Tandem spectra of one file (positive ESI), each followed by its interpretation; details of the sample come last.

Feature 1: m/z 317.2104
93.0699 ... 100 <C7H9+>
67.0546 ... 98 <C5H7+>
79.0537 ... 84 <C6H7+>
55.0537 ... 73 <C4H7+>
69.0688 ... 53
95.0848 ... 51 <C7H11+>
109.1009 ... 50 <C8H13+>
133.0999 ... 40
142.0784 ... 40 <C11H10+•>
117.0689 ... 36 <C9H9+>
121.0640 ... 36 <C8H9O+>
91.0542 ... 35 <C7H7+>
103.0543 ... 31 <C8H7+>
97.0998 ... 31
85.0643 ... 31 <C5H9O+>
183.0966 ... 31
129.0713 ... 30
119.0854 ... 30 <C9H11+>
176.0314 ... 29
135.0808 ... 29 <C9H11O+>
171.1174 ... 28 <C13H15+>
109.0636 ... 26
169.0995 ... 25
163.1117 ... 24 <C11H15O+>
213.1627 ... 24 <C16H21+>
99.0442 ... 24 <C5H7O2+>
187.1482 ... 23 <C14H19+>
81.0691 ... 23 <C6H9+>
Which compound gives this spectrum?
Composition C18H30NaO3+; not identified further. Another ion of the same compound would help confirm this. Estimated probability 0.96. tR 211 s.

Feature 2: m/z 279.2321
125.0956 ... 100 <C8H13O+>
81.0698 ... 90 <C6H9+>
95.0850 ... 89 <C7H11+>
55.0541 ... 82 <C4H7+>
55.0183 ... 80 <C3H3O+>
67.0536 ... 78 <C5H7+>
69.0705 ... 63 <C5H9+>
109.1010 ... 61 <C8H13+>
83.0486 ... 60 <C5H7O+>
107.0857 ... 55 <C8H11+>
121.1006 ... 46 <C9H13+>
79.0547 ... 42 <C6H7+>
149.0221 ... 32
159.1157 ... 31
93.0688 ... 29 <C7H9+>
70.0743 ... 29
57.0706 ... 29 <C4H9+>
97.1010 ... 28 <C7H13+>
71.0483 ... 24 <C4H7O+>
71.0866 ... 23
149.1305 ... 20
80.0582 ... 19
135.1165 ... 19 <C10H15+>
83.0837 ... 19
133.0997 ... 19
99.0806 ... 16 <C6H11O+>
131.0838 ... 16
151.1076 ... 16
What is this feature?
Composition C18H31O2+; not identified further. Estimated probability 1.00. tR 258 s.

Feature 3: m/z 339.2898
95.0848 ... 100 <C7H11+>
69.0699 ... 99 <C5H9+>
57.0696 ... 85 <C4H9+>
81.0695 ... 83 <C6H9+>
339.2886 ... 80 <C21H39O3+ (precursor)>
97.1007 ... 66 <C7H13+>
57.0339 ... 49 <C3H5O+>
83.0854 ... 46 <C6H11+>
67.0541 ... 41 <C5H7+>
71.0854 ... 40 <C5H11+>
55.0544 ... 32 <C4H7+>
79.0543 ... 25 <C6H7+>
135.1161 ... 25 <C10H15+>
121.1024 ... 24
99.0794 ... 24 <C6H11O+>
111.1158 ... 23 <C8H15+>
109.1007 ... 21 <C8H13+>
107.0830 ... 19
85.1002 ... 18 <C6H13+>
139.1108 ... 17 <C9H15O+>
163.1482 ... 15 <C12H19+>
93.0692 ... 14 <C7H9+>
136.1189 ... 14
181.0979 ... 14
165.1634 ... 12 <C12H21+>
120.0891 ... 12
119.0858 ... 12 <C9H11+>
85.0644 ... 11 <C5H9O+>
What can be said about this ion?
Composition C21H39O3+; not identified further. Class: Glycerolipids. Estimated probability 1.00. tR 239 s.

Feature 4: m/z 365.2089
55.0539 ... 100 <C4H7+>
79.0536 ... 90 <C6H7+>
105.0701 ... 88 <C8H9+>
91.0539 ... 73 <C7H7+>
115.0545 ... 48 <C9H7+>
133.1017 ... 44 <C10H13+>
89.0234 ... 44 <C3H5O3+>
119.0846 ... 40 <C9H11+>
274.7900 ... 39
121.0497 ... 39
130.0653 ... 39
107.0501 ... 33 <C7H7O+>
112.0747 ... 33
121.0644 ... 31 <C8H9O+>
201.0942 ... 31
55.0190 ... 28
93.0703 ... 27 <C7H9+>
117.0687 ... 27
67.0539 ... 27 <C5H7+>
107.0838 ... 24
77.0413 ... 24
57.0691 ... 23 <C4H9+>
245.1296 ... 23
56.9659 ... 22
204.0799 ... 22
108.0877 ... 20
103.0540 ... 20 <C8H7+>
196.0881 ... 18 <C14H12O+•>
What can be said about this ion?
Composition C22H30NaO3+; not identified further. Another ion of the same compound would help confirm this. Estimated probability 0.96. tR 243 s.

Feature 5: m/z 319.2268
191.1426 ... 100 <C13H19O+>
319.2256 ... 49 <C20H31O3+ (precursor)>
151.1105 ... 29
95.0849 ... 26 <C7H11+>
192.1473 ... 23
98.0969 ... 22
130.0860 ... 21
149.0970 ... 16 <C10H13O+>
135.0806 ... 15 <C9H11O+>
133.1012 ... 15 <C10H13+>
69.0331 ... 12 <C4H5O+>
69.0696 ... 12 <C5H9+>
109.1018 ... 12 <C8H13+>
273.2192 ... 10
79.0543 ... 10 <C6H7+>
55.0546 ... 9 <C4H7+>
117.0684 ... 9
261.1849 ... 9 <C17H25O2+ (loss of C3H6O)>
94.0725 ... 8
81.0701 ... 7 <C6H9+>
205.1587 ... 7 <C14H21O+>
93.0719 ... 7
95.0478 ... 7
119.0865 ... 6
113.0591 ... 6 <C6H9O2+>
255.2086 ... 6
201.1625 ... 5
161.0948 ... 5
Annotation?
Composition C20H31O3+; not identified further. Estimated probability 1.00. tR 256 s.

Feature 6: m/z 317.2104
81.0694 ... 100 <C6H9+>
107.0846 ... 79 <C8H11+>
55.0538 ... 56 <C4H7+>
69.0692 ... 44 <C5H9+>
105.0686 ... 42
109.0997 ... 38
97.0635 ... 32
55.0176 ... 31 <C3H3O+>
171.1164 ... 29 <C13H15+>
119.0846 ... 27 <C9H11+>
159.1167 ... 23 <C12H15+>
133.1001 ... 23 <C10H13+>
117.0688 ... 23
157.1011 ... 22 <C12H13+>
99.0428 ... 19
143.0873 ... 18
58.0429 ... 18
79.0538 ... 18 <C6H7+>
173.1309 ... 18
96.0889 ... 17
93.0686 ... 16
122.9883 ... 16
145.1004 ... 15 <C11H13+>
111.0784 ... 14 <C5H12NaO+>
82.0723 ... 14
189.1174 ... 14
95.0866 ... 13
91.0540 ... 12 <C7H7+>
What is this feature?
Composition C18H30NaO3+; not identified further. Another ion of the same compound would help confirm this. Estimated probability 0.93. tR 209 s.

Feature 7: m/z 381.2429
189.1274 ... 100 <C13H17O+>
205.1221 ... 62 <C13H17O2+>
381.2429 ... 34 <C25H33O3+ (precursor)>
193.1219 ... 15 <C12H17O2+>
190.1304 ... 14
325.1797 ... 11 <C21H25O3+ (loss of C4H8)>
339.2317 ... 10 <C23H31O2+ (loss of C2H2O)>
283.1699 ... 9 <C19H23O2+ (loss of C6H10O)>
163.1118 ... 7 <C11H15O+>
206.1261 ... 7
135.1166 ... 6 <C10H15+>
133.0642 ... 6 <C9H9O+>
194.1257 ... 4
326.1821 ... 4
177.1278 ... 4
191.1304 ... 3
174.1039 ... 3
69.0700 ... 3
149.0605 ... 3
161.1308 ... 3
105.0695 ... 2
55.0544 ... 2
340.2350 ... 2
133.1009 ... 2
284.1733 ... 2
171.1165 ... 2
269.1186 ... 2
57.0698 ... 2
Annotation?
Best ion formula, uncertain: C25H33O3+. Estimated probability 0.66. tR 262 s.

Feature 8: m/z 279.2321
55.0545 ... 100 <C4H7+>
55.0184 ... 98 <C3H3O+>
67.0546 ... 61 <C5H7+>
79.0535 ... 42 <C6H7+>
81.0695 ... 35 <C6H9+>
56.0210 ... 25
95.0863 ... 18 <C7H11+>
91.0542 ... 15 <C7H7+>
83.0487 ... 13 <C5H7O+>
93.0680 ... 13
69.0694 ... 13 <C5H9+>
57.0704 ... 9 <C4H9+>
56.0570 ... 8
169.0965 ... 7
150.0231 ... 7
70.0732 ... 7
105.0675 ... 7
57.0345 ... 6
195.1143 ... 6
80.0576 ... 5
78.0402 ... 5
178.0740 ... 4
109.0989 ... 4
107.0854 ... 4 <C8H11+>
201.0505 ... 4
109.0655 ... 4
123.0796 ... 4
152.0619 ... 3
What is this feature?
Composition C18H31O2+; not identified further. Estimated probability 1.00. tR 258 s.

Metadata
Species: Tunicata
Instrument: 6545 Q-TOF LC/MS
Preparation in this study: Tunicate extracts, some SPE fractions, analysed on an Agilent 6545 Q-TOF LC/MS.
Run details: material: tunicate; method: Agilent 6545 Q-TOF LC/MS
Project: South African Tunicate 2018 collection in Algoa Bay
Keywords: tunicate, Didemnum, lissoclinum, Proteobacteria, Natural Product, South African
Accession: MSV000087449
